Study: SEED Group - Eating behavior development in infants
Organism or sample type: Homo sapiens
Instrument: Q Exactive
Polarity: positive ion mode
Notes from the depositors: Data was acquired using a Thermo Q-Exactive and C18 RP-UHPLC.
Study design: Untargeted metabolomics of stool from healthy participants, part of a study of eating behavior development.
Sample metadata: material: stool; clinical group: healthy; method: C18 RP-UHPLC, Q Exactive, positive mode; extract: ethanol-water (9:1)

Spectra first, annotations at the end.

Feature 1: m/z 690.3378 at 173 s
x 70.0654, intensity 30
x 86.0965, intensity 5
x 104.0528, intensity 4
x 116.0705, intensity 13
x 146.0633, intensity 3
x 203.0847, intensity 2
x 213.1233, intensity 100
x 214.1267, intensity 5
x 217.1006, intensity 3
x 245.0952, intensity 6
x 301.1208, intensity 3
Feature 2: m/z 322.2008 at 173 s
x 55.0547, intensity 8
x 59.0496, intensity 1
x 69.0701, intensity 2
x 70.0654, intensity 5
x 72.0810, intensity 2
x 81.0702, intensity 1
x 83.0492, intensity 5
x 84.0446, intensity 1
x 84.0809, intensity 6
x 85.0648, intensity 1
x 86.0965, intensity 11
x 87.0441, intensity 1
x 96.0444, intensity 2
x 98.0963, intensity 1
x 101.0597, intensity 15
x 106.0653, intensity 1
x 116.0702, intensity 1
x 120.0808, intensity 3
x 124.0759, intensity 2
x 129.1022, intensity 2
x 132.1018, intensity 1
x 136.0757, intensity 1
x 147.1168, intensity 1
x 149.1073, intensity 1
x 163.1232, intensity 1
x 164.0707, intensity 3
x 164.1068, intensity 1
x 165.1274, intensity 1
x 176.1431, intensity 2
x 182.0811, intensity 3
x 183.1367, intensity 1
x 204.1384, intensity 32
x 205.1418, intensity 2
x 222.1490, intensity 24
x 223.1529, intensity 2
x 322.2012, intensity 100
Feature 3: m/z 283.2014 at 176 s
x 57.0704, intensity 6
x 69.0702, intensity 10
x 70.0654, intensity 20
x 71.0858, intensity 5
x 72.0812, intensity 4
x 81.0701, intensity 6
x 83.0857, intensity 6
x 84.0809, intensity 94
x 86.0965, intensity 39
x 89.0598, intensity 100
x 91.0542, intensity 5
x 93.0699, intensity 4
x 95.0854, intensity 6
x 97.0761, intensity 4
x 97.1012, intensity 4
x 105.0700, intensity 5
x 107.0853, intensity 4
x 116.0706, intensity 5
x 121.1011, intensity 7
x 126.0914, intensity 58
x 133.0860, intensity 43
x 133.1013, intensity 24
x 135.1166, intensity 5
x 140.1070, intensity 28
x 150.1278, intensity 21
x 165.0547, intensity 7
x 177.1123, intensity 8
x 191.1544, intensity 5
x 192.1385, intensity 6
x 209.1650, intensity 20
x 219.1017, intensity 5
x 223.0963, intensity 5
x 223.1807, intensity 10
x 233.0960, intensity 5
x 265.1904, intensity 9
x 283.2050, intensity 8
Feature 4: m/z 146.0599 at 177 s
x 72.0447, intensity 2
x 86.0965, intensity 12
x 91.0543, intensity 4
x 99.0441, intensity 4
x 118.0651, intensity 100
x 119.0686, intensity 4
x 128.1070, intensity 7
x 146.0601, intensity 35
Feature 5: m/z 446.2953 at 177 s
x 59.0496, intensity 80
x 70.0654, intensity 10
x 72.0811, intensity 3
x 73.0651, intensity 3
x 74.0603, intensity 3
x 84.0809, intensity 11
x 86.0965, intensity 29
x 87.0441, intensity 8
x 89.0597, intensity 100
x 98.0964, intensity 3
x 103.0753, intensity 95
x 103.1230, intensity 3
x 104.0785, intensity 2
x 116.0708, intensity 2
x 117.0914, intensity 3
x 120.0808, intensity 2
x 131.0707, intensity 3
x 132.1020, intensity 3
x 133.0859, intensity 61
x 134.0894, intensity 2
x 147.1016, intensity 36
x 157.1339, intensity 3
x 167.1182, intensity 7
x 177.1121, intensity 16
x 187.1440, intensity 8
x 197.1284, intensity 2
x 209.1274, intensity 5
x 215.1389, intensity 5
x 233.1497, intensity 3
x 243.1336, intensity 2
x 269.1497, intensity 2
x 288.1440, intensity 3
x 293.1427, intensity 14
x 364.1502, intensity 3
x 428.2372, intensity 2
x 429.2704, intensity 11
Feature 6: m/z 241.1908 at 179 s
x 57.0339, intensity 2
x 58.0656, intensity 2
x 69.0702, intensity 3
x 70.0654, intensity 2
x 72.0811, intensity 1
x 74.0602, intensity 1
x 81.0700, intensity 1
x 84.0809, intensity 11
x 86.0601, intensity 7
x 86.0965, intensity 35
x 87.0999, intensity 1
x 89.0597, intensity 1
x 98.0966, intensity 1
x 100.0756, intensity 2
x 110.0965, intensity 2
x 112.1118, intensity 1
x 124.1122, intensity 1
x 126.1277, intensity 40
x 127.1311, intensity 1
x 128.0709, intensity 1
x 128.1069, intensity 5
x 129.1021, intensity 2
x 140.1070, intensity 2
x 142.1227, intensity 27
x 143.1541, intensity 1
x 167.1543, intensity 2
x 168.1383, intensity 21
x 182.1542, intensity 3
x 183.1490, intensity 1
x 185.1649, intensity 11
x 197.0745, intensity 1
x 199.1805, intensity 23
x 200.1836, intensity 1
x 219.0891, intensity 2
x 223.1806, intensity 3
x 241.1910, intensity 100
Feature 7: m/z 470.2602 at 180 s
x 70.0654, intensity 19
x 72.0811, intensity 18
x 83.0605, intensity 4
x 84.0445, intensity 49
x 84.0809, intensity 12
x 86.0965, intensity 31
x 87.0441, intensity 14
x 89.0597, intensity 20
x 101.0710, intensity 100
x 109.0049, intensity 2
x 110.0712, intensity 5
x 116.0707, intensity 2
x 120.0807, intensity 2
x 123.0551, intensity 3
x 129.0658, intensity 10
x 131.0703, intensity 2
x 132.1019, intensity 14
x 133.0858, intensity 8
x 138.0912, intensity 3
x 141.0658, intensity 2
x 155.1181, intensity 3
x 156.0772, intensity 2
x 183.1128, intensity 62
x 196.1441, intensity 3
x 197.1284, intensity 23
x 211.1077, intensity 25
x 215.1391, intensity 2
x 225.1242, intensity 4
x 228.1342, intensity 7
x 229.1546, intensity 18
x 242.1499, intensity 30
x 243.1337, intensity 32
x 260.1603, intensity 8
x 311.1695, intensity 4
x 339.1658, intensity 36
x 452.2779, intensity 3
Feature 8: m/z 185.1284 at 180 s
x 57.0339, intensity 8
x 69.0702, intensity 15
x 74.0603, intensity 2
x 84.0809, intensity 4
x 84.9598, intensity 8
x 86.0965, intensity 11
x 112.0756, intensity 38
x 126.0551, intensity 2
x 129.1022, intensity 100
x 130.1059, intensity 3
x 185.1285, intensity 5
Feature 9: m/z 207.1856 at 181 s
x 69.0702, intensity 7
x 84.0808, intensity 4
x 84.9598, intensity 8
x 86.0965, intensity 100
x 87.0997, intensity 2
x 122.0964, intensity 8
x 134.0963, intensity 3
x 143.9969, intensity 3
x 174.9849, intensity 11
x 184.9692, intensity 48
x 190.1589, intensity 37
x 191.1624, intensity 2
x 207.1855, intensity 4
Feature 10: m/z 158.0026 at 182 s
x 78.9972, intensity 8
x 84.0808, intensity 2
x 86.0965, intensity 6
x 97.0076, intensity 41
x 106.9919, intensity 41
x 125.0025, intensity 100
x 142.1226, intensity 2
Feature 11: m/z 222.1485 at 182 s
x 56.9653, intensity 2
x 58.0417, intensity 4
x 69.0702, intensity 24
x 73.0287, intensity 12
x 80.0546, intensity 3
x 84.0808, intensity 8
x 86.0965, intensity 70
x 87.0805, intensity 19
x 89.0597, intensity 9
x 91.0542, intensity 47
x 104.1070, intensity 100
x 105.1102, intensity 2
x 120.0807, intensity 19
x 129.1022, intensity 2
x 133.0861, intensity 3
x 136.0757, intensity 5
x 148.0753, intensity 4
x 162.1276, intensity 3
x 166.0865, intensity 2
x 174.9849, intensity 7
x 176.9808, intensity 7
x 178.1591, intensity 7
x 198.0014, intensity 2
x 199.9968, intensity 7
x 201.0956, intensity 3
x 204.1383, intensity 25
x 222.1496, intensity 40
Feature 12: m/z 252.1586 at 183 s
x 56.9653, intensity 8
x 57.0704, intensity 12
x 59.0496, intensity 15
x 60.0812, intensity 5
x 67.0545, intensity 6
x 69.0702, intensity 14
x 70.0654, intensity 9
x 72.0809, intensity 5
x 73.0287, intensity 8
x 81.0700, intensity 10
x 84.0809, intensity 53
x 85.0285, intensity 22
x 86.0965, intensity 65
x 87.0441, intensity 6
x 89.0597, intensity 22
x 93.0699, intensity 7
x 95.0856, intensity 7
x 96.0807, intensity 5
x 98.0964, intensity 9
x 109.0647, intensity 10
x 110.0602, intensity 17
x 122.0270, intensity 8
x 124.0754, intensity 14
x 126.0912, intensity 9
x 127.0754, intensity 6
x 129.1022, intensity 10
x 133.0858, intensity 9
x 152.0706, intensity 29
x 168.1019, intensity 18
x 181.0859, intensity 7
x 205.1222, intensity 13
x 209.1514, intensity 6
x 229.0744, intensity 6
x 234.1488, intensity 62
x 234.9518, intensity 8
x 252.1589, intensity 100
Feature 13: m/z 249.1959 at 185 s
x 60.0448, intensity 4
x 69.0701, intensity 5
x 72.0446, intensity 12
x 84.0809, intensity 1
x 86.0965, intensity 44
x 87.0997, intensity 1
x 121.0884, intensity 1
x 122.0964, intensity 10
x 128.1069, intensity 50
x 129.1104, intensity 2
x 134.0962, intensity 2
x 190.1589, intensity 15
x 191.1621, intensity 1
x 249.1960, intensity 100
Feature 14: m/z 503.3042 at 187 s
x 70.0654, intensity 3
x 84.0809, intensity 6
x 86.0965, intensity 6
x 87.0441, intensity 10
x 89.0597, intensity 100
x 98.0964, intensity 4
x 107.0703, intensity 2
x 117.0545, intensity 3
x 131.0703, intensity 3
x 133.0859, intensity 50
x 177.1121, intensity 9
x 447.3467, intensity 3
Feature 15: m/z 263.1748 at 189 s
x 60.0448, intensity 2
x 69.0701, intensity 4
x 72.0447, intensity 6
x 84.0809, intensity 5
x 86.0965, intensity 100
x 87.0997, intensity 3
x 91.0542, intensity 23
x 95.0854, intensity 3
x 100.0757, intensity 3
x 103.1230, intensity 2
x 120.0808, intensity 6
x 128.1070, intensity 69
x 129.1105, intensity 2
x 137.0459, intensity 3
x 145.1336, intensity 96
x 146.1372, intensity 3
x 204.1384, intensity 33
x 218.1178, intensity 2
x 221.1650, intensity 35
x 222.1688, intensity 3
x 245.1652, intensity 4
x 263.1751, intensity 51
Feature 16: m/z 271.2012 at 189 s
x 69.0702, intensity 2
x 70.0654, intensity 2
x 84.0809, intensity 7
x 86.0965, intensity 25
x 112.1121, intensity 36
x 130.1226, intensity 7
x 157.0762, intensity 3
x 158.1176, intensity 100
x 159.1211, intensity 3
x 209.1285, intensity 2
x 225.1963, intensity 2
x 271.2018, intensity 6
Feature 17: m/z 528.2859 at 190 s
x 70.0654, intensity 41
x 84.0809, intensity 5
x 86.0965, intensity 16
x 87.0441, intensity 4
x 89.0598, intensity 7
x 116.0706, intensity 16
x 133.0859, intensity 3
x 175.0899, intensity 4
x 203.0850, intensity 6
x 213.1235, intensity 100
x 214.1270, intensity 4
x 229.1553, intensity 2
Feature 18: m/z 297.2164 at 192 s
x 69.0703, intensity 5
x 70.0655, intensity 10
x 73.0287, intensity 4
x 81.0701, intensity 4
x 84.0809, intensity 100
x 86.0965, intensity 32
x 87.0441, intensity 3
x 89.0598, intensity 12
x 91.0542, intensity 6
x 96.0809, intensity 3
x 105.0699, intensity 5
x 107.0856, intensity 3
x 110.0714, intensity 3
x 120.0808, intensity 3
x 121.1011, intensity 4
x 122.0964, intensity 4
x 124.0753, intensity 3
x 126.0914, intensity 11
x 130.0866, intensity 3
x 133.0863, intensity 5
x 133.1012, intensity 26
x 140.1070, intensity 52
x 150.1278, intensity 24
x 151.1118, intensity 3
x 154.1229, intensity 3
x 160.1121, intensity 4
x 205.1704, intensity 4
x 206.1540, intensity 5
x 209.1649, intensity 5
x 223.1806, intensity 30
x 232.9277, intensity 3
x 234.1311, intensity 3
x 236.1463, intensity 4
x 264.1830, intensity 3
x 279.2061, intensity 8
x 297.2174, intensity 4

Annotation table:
1 (690.3378): The ion is C30H52N5O11S+.
Peak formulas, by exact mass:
70.0654: C4H8N+
86.0965: C5H12N+
116.0705: C5H10NO2+
213.1233: C10H17N2O3+
2 (322.2008): The ion is C18H28NO4+.
Peak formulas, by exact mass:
55.0547: C4H7+
59.0496: C3H7O+
69.0701: C5H9+
70.0654: C4H8N+
72.0810: C4H10N+
83.0492: C5H7O+
84.0809: C5H10N+
86.0965: C5H12N+
96.0444: C5H6NO+
101.0597: C5H9O2+
120.0808: C8H10N+
124.0759: C7H10NO+
164.0707: C9H10NO2+
176.1431: C12H18N+
182.0811: C9H12NO3+
204.1384: C13H18NO+
222.1490: C13H20NO2+
322.2012: C18H28NO4+ (precursor)
3 (283.2014): Ion C15H27N2O3+, likely [M+H]+ of C15H26N2O3; structure open.
Peak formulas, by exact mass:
57.0704: C4H9+
69.0702: C5H9+
70.0654: C4H8N+
71.0858: C5H11+
81.0701: C6H9+
83.0857: C6H11+
84.0809: C5H10N+
86.0965: C5H12N+
91.0542: C7H7+
95.0854: C7H11+
105.0700: C8H9+
107.0853: C8H11+
116.0706: C5H10NO2+
126.0914: C7H12NO+
135.1166: C10H15+
140.1070: C8H14NO+
150.1278: C10H16N+
191.1544: C12H19N2+
192.1385: C12H18NO+
209.1650: C12H21N2O+
223.1807: C13H23N2O+
265.1904: C15H25N2O2+
283.2050: C15H27N2O3+ (precursor)
4 (146.0599): The ion is C9H8NO+.
Peak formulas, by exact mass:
91.0543: C7H7+
118.0651: C8H8N+
146.0601: C9H8NO+ (precursor)
5 (446.2953): The ion is C19H44NO10+. Class: Organooxygen compounds.
Peak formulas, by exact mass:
59.0496: C3H7O+
87.0441: C4H7O2+
89.0597: C4H9O2+
103.0753: C5H11O2+
147.1016: C7H15O3+
177.1121: C8H17O4+
429.2704: C19H41O10+
6 (241.1908): Tentative composition C13H25N2O2+.
Peak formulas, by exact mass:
57.0339: C3H5O+
58.0656: C3H8N+
69.0702: C5H9+
70.0654: C4H8N+
84.0809: C5H10N+
86.0601: C4H8NO+
86.0965: C5H12N+
100.0756: C5H10NO+
110.0965: C7H12N+
126.1277: C8H16N+
128.1069: C7H14NO+
140.1070: C8H14NO+
142.1227: C8H16NO+
167.1543: C10H19N2+
168.1383: C10H18NO+
182.1542: C11H20NO+
185.1649: C10H21N2O+
199.1805: C11H23N2O+
223.1806: C13H23N2O+
241.1910: C13H25N2O2+ (precursor)
7 (470.2602): Ion C21H36N5O7+, likely [M+H]+ of C21H35N5O7; structure open. Class: Polypeptides.
Peak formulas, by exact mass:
70.0654: C4H8N+
72.0811: C4H10N+
84.0445: C4H6NO+
84.0809: C5H10N+
86.0965: C5H12N+
87.0441: C4H7O2+
89.0597: C4H9O2+
101.0710: C4H9N2O+
110.0712: C5H8N3+
129.0658: C5H9N2O2+
132.1019: C6H14NO2+
183.1128: C9H15N2O2+
197.1284: C10H17N2O2+
211.1077: C10H15N2O3+
228.1342: C10H18N3O3+
229.1546: C11H21N2O3+
242.1499: C11H20N3O3+
243.1337: C11H19N2O4+
260.1603: C11H22N3O4+
339.1658: C15H23N4O5+
8 (185.1284): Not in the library, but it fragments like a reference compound (CCC(=O)NCCCCCNC(C)=O) offset by -16.0313 = -CH4. So [M+H]+ of C9H16N2O2. The scaffold is a hypothesis.
Peak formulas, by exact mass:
57.0339: C3H5O+
69.0702: C5H9+
74.0603: C3H8NO+
84.0809: C5H10N+
86.0965: C5H12N+
112.0756: C6H10NO+
129.1022: C6H13N2O+
185.1285: C9H17N2O2+ (precursor)
9 (207.1856): Ion C13H23N2+, likely [M+H]+ of C13H22N2; structure open.
Possible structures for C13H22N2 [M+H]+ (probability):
0.14 NCCCCCNCCc1ccccc1 (in silico)
0.86 none of these
Peak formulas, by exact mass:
69.0702: C5H9+
86.0965: C5H12N+
122.0964: C8H12N+
190.1589: C13H20N+
207.1855: C13H23N2+ (precursor)
10 (158.0026): No confident match or formula.
11 (222.1485): The ion is C13H20NO2+. Class: Benzene and substituted derivatives.
Peak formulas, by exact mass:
69.0702: C5H9+
73.0287: C3H5O2+
84.0808: C5H10N+
86.0965: C5H12N+
87.0805: C5H11O+
91.0542: C7H7+
104.1070: C5H14NO+
120.0807: C8H10N+
136.0757: C8H10NO+
178.1591: C12H20N+
204.1383: C13H18NO+
222.1496: C13H20NO2+ (precursor)
12 (252.1586): The ion is C14H22NO3+.
Peak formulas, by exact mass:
57.0704: C4H9+
59.0496: C3H7O+
60.0812: C3H10N+
67.0545: C5H7+
69.0702: C5H9+
70.0654: C4H8N+
72.0809: C4H10N+
73.0287: C3H5O2+
81.0700: C6H9+
84.0809: C5H10N+
85.0285: C4H5O2+
86.0965: C5H12N+
87.0441: C4H7O2+
93.0699: C7H9+
95.0856: C7H11+
96.0807: C6H10N+
98.0964: C6H12N+
109.0647: C7H9O+
110.0602: C6H8NO+
124.0754: C7H10NO+
126.0912: C7H12NO+
127.0754: C7H11O2+
152.0706: C8H10NO2+
168.1019: C9H14NO2+
181.0859: C10H13O3+
205.1222: C13H17O2+
234.1488: C14H20NO2+
252.1589: C14H22NO3+ (precursor)
13 (249.1959): Ion C15H25N2O+, likely [M+H]+ of C15H24N2O; structure open.
Peak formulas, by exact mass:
60.0448: C2H6NO+
69.0701: C5H9+
72.0446: C3H6NO+
86.0965: C5H12N+
122.0964: C8H12N+
128.1069: C7H14NO+
134.0962: C9H12N+
190.1589: C13H20N+
249.1960: C15H25N2O+ (precursor)
14 (503.3042): Neutral formula C22H46O12 ([M+H]+); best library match undecaethylene glycol, SMILES OCCOCCOCCOCCOCCOCCOCCOCCOCCOCCOCCO. (Organooxygen compounds).
Peak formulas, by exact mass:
87.0441: C4H7O2+
89.0597: C4H9O2+ (piece *CCOCCO)
107.0703: C4H11O3+ (piece *OCCOCCO)
131.0703: C6H11O3+
177.1121: C8H17O4+ (piece *CCOCCOCCOCCO)
15 (263.1748): The ion is C15H23N2O2+. Class: Benzene and substituted derivatives.
Peak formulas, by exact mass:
69.0701: C5H9+
72.0447: C3H6NO+
84.0809: C5H10N+
86.0965: C5H12N+
91.0542: C7H7+
120.0808: C8H10N+
128.1070: C7H14NO+
145.1336: C7H17N2O+
204.1384: C13H18NO+
221.1650: C13H21N2O+
245.1652: C15H21N2O+
263.1751: C15H23N2O2+ (precursor)
16 (271.2012): Ion C14H27N2O3+, likely [M+H]+ of C14H26N2O3; structure open. Class: Carboxylic acids and derivatives.
Possible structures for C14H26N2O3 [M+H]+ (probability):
0.45 CC(C)CC(NC(C)C(=O)NC1CCCC1)C(=O)O
0.19 CC(C)CC(NC(C)C(=O)N1CCCCC1)C(=O)O
0.36 none of these
Peak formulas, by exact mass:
84.0809: C5H10N+
86.0965: C5H12N+
112.1121: C7H14N+
130.1226: C7H16NO+
158.1176: C8H16NO2+
271.2018: C14H27N2O3+ (precursor)
17 (528.2859): The ion is C24H42N5O6S+. Class: Polypeptides.
Peak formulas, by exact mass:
70.0654: C4H8N+
84.0809: C5H10N+
86.0965: C5H12N+
116.0706: C5H10NO2+
175.0899: C7H15N2OS+
213.1235: C10H17N2O3+
18 (297.2164): Ion C16H29N2O3+, likely [M+H]+ of C16H28N2O3; structure open.
Peak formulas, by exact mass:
69.0703: C5H9+
70.0655: C4H8N+
84.0809: C5H10N+
86.0965: C5H12N+
91.0542: C7H7+
105.0699: C8H9+
122.0964: C8H12N+
126.0914: C7H12NO+
140.1070: C8H14NO+
150.1278: C10H16N+
160.1121: C11H14N+
206.1540: C13H20NO+
209.1649: C12H21N2O+
223.1806: C13H23N2O+
279.2061: C16H27N2O2+
297.2174: C16H29N2O3+ (precursor)
